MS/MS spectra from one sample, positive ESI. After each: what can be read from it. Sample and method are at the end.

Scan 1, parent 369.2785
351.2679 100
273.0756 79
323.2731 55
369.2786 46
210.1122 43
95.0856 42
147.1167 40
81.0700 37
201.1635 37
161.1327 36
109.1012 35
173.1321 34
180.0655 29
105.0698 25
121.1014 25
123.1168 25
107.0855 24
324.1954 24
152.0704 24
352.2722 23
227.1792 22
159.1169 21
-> Composition C25H37O2+; not identified further. It comes off at 433 s.

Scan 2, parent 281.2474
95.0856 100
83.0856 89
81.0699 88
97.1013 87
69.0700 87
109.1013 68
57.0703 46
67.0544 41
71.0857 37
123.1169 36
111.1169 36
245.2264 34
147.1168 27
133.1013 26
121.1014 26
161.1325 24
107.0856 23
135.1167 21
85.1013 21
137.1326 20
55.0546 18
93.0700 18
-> Composition C18H33O2+; not identified further. Class: Fatty Acyls. It comes off at 433 s.

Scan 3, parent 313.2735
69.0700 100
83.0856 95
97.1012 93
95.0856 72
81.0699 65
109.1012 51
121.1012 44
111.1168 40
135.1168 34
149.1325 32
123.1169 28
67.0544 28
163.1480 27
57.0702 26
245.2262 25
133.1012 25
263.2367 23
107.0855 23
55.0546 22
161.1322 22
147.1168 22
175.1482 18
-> Composition C19H37O3+; not identified further. Class: Fatty Acyls. It comes off at 435 s.

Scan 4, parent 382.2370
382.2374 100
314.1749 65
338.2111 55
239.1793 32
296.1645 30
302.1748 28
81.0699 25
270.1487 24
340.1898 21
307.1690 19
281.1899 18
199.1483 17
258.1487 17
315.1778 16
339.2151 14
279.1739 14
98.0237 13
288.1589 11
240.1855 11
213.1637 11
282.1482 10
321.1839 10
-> Composition C24H32NO3+; not identified further. It comes off at 438 s.

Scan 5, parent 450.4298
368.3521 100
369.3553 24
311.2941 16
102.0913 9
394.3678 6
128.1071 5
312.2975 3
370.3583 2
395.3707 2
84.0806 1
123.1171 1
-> Composition C29H56NO2+; not identified further. It comes off at 440 s.

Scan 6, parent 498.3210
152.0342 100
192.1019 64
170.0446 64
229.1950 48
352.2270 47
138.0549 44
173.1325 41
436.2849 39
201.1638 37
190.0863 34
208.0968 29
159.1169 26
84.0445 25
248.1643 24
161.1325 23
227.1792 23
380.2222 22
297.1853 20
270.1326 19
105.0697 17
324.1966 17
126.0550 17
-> Peaks explained: 192.1019 C11H14NO2+, 152.0342 C7H6NO3+. Composition C30H44NO5+; not identified further. It comes off at 440 s.

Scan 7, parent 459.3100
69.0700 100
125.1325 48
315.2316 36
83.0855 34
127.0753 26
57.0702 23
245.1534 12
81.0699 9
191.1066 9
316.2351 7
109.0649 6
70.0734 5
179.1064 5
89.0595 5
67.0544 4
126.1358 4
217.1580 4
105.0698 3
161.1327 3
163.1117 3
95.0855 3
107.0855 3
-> Peaks explained: 315.2316 C21H31O2+, 127.0753 C7H11O2+, 125.1325 C9H17+, 83.0855 C6H11+, 69.0700 C5H9+, 57.0702 C4H9+. Composition C28H43O5+; not identified further. Class: Prenol lipids. It comes off at 440 s.

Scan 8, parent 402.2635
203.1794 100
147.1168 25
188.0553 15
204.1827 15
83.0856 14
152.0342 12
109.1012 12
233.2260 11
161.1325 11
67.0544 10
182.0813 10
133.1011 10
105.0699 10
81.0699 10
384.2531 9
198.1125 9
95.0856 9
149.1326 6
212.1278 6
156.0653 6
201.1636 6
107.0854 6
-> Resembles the [M+H]+ spectrum of Altersetin (CC=CC=CC1C=CC2CC(C)CCC2C1(C)C(O)=C1C(=O)C(C(C)O)N=C1O, m/z 400.2482); the precursor differs by +H2. Likely C24H35NO4, observed as [M+H]+. Treat the relationship as a lead only. It comes off at 443 s.

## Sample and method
The study covers: Alternaria sp. CIGOM4, Penicillium echinulatum CONTIG4, Biatriospora sp. CIGOM2, Penicillium sp. CIGOM10
Mass spectrometer: Q Exactive Plus
Sample: extract: methanol-chloroform 1:1, defatted with hexane; material: fungal solid rice culture extract
Dataset: SELECTED DEEP SEA SEDIMENT FUNGI CIGOM 20211012
